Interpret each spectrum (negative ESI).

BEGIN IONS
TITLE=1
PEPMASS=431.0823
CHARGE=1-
85.0293 100 C4H5O2-
269.0450 88 C15H9O5-
197.0451 31 C9H9O5-
129.0191 30 C5H5O4-
111.0086 12 C5H3O3-
127.0399 12 C6H7O3-
147.0296 12 C5H7O5-
268.0372 12 C15H8O5-•
57.0345 11 C3H5O-
191.0196 8 C6H7O7-
59.0138 7 C2H3O2-
125.0241 6 C6H5O3-
173.0086 5 C6H5O6-
265.0717 5 C13H13O6-
189.0400 4 C7H9O6-
99.0450 4 C5H7O2-
101.0244 4
80.9651 3
153.0554 3
327.0727 3
89.0242 3
357.1727 2
END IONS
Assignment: Ion formula probably C17H19O13-. (p = 0.51). Retention time: 202 s. Collision energy 30.

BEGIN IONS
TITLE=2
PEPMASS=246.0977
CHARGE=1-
210.0769 100 C10H12NO4-
130.0872 96 C6H12NO2-
228.0880 34 C10H14NO5-
109.0170 26 C5H3NO2-•
184.0975 26 C9H14NO3-
166.0871 24 C9H12NO2-
140.1082 21 C8H14NO-
79.9573 13
80.9654 12
72.9931 11 C2HO3-
167.0719 11 C9H11O3-
172.0980 7 C8H14NO3-
114.0194 6 C4H4NO3-
96.0089 5 C4H2NO2-
168.0655 5 C8H10NO3-
229.2116 5
246.1006 5 C10H16NO6- precursor
END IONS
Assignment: C10H16NO6-; most likely C10H17NO6 as [M-H]-. No structure assigned. Likely class: Carboxylic acids and derivatives. (p = 0.98). Retention time: 203 s. Collision energy 30.
Ranked candidates for C10H17NO6 [M-H]-: CCC(C)C(NC(=O)CC(O)C(=O)O)C(=O)O (0.23); CCC(C)C(NC(=O)C(O)CC(=O)O)C(=O)O (in silico) (0.05); something else (0.72)

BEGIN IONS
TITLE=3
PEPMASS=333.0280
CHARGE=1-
253.0713 100 C12H13O6-
333.0274 11 C12H13O9S- precursor
80.9650 2
254.0759 2
END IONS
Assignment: C12H13O9S-; most likely C12H14O9S as [M-H]-. No structure assigned. (p = 0.99). Retention time: 203 s. Collision energy 30.
Ranked candidates for C12H14O9S [M-H]-: O=C(C=Cc1ccc(O)c(O)c1)OCC(CO)OS(=O)(=O)O (in silico) (0.07); O=C(C=Cc1ccc(O)c(O)c1)OCC(O)COS(=O)(=O)O (in silico) (0.05); something else (0.88)

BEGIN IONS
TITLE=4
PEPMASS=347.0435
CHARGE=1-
267.0868 100 C13H15O6-
193.0499 5 C10H9O4-
347.0406 4 C13H15O9S- precursor
149.0608 3
80.9650 3
252.0631 3
END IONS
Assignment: The ion is C13H15O9S-. (p = 0.99). Retention time: 203 s. Collision energy 30.

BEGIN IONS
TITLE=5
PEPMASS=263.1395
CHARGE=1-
263.1396 100 C14H19N2O3- precursor
115.0875 65 C5H11N2O- (*NC(=O)C(N)C(C)C)
147.0445 18 C9H7O2- (*C(Cc1ccccc1)C(=O)O)
80.9649 11
164.0713 11 C9H10NO2- (*NC(Cc1ccccc1)C(=O)O)
79.9570 8
219.1503 8 C13H19N2O-
91.0552 7 C7H7- (*Cc1ccccc1)
189.0554 4
234.1452 2
132.1606 2
END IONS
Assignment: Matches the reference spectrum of Valylphenylalanine. Formula C14H20N2O3, ion [M-H]-, structure CC(C)C(N)C(=O)NC(Cc1ccccc1)C(=O)O. A positional isomer or stereoisomer could give the same spectrum. Retention time: 203 s. Collision energy 30.

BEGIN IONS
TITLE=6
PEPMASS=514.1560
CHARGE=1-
174.0556 100 C10H8NO2-
311.0976 100 C11H19O10-
149.0452 32 C5H9O5-
143.0346 26 C6H7O4-
130.0660 21 C9H8N-
161.0451 17 C6H9O5-
293.0871 15 C11H17O9-
125.0243 15 C6H5O3-
89.0245 12 C3H5O3-
131.0347 8 C5H7O4-
203.0562 7 C8H11O6-
251.0764 6 C9H15O8-
101.0245 6 C4H5O3-
113.0246 5 C5H5O3-
478.0561 5
470.1978 4
114.0562 4
161.8528 4
283.9402 3
220.0632 3
155.0524 3
191.8286 3
END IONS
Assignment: The ion is C22H28NO13-. Likely class: Indoles and derivatives. (p = 0.94). Retention time: 204 s. Collision energy 30.

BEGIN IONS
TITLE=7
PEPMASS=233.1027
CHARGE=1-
159.0660 100 C7H11O4-
97.0658 42 C6H9O-
233.1028 18 C10H17O6- precursor
80.9650 10
79.9571 9
141.0560 8 C7H9O3-
115.0763 5 C6H11O2-
91.0399 3
151.0394 2
101.9408 2
160.0710 2
END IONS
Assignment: The ion is C10H17O6-. Likely class: Hydroxy acids and derivatives. (p = 1.00). Retention time: 204 s. Collision energy 30.

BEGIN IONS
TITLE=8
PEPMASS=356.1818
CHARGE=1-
223.1084 100 C11H15N2O3-
241.1190 72 C11H17N2O4-
356.1823 71 C16H26N3O6- precursor
128.0715 51 C6H10NO2-
114.0557 50 C5H8NO2-
145.0617 50 C5H9N2O3-
227.1396 49 C11H19N2O3-
197.1291 39 C10H17N2O2-
128.0350 34 C5H6NO3-
312.1933 25
210.0762 22 C10H12NO4-
112.0406 11 C5H6NO2-
127.0512 8 C5H7N2O2-
194.0533 7
80.9649 7
338.1751 6
179.1182 5 C10H15N2O-
312.1535 5
197.0932 5 C9H13N2O3-
293.1238 4
109.0163 3
118.9208 3
END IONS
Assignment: C16H26N3O6-; most likely C16H27N3O6 as [M-H]-. No structure assigned. (p = 0.99). Retention time: 204 s. Collision energy 30.
Ranked candidates for C16H27N3O6 [M-H]-: Glu-Leu-Pro, CC(C)CC(NC(=O)C(N)CCC(=O)O)C(=O)N1CCCC1C(=O)O (0.09); Glu-Ile-Pro, CCC(C)C(NC(=O)C(N)CCC(=O)O)C(=O)N1CCCC1C(=O)O (0.06); something else (0.85)

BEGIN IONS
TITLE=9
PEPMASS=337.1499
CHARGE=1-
337.1497 100 C14H25O9- precursor
89.0242 75 C3H5O3-
119.0348 53 C4H7O4-
59.0138 41 C2H3O2-
101.0242 38 C4H5O3-
71.0138 25 C3H3O2-
113.0242 20 C5H5O3-
173.0816 9 C8H13O4-
179.0555 5 C6H11O6-
80.9653 4
143.0346 4 C6H7O4-
131.0347 3 C5H7O4-
161.0460 3 C6H9O5-
149.0448 3 C5H9O5-
319.0864 3
END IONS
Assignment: The ion is C14H25O9-. (p = 1.00). Retention time: 204 s. Collision energy 30.

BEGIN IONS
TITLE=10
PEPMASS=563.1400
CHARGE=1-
563.1393 100 C26H27O14- precursor
353.0656 40 C19H13O7-
383.0762 37 C20H15O8-
473.1081 35 C23H21O11-
443.0975 34 C22H19O10-
503.1189 19 C24H23O12-
425.0869 9 C22H17O9-
545.1289 7 C26H25O13-
413.0869 7 C21H17O9-
455.0974 3 C23H19O10-
395.0769 2 C21H15O8-
365.0650 2 C20H13O7-
485.1094 2 C24H21O11-
354.0691 2
474.1132 2
444.0988 2
384.0803 1
80.9649 1
504.1253 1
407.0760 1
269.0450 1
END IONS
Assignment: Level 2: Isoschaftoside | C26H28O14 | [M-H]- | O=c1cc(-c2ccc(O)cc2)oc2c(C3OC(CO)C(O)C(O)C3O)c(O)c(C3OCC(O)C(O)C3O)c(O)c12. Class: Phenylpropanoids and polyketides / Flavonoids. Retention time: 204 s. Collision energy 30.

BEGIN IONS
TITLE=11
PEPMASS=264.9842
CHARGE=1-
185.0274 100 C8H9O3S-
201.0226 35 C8H9O4S-
264.9841 29 C8H9O6S2- precursor
79.9572 26
80.9650 21 HO3S-
170.0043 13 C7H6O3S-•
185.9987 9
END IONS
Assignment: C8H9O6S2-; most likely C8H10O6S2 as [M-H]-. No structure assigned. Likely class: Benzene and substituted derivatives. (p = 1.00). Retention time: 205 s. Collision energy 30.
Ranked candidates for C8H10O6S2 [M-H]-: 2-ethylbenzene-1,4-disulfonic acid, CCc1cc(S(=O)(=O)O)ccc1S(=O)(=O)O (0.24); 5-ethylbenzene-1,3-disulfonic acid, CCc1cc(S(=O)(=O)O)cc(S(=O)(=O)O)c1 (0.12); 4-ethylbenzene-1,3-disulfonic acid, CCc1ccc(S(=O)(=O)O)cc1S(=O)(=O)O (0.06); something else (0.58)

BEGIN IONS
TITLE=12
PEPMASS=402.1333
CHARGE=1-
189.0700 100
114.0558 6 C5H8NO2-
287.0697 5 C11H15N2O5S-
141.0665 3
END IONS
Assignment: C16H24N3O7S-; most likely C16H25N3O7S as [M-H]-. No structure assigned. Likely class: Carboxylic acids and derivatives. (p = 1.00). Retention time: 205 s. Collision energy 30.
Ranked candidates for C16H25N3O7S [M-H]-: CSCCC(NC(C)=O)C(=O)NC(CC(=O)O)C(=O)N1CCCC1C(=O)O (in silico) (0.23); something else (0.77)

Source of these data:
Species: Mus musculus
MS platform: Thermo Orbitrap Exploris 120
This injection: material: ileal contents; strain: C57BL/6J; time: 8 weeks; treatment: sodium fluoride (gavage); dose: 24 mg/kg; extract: 80% methanol-water
Data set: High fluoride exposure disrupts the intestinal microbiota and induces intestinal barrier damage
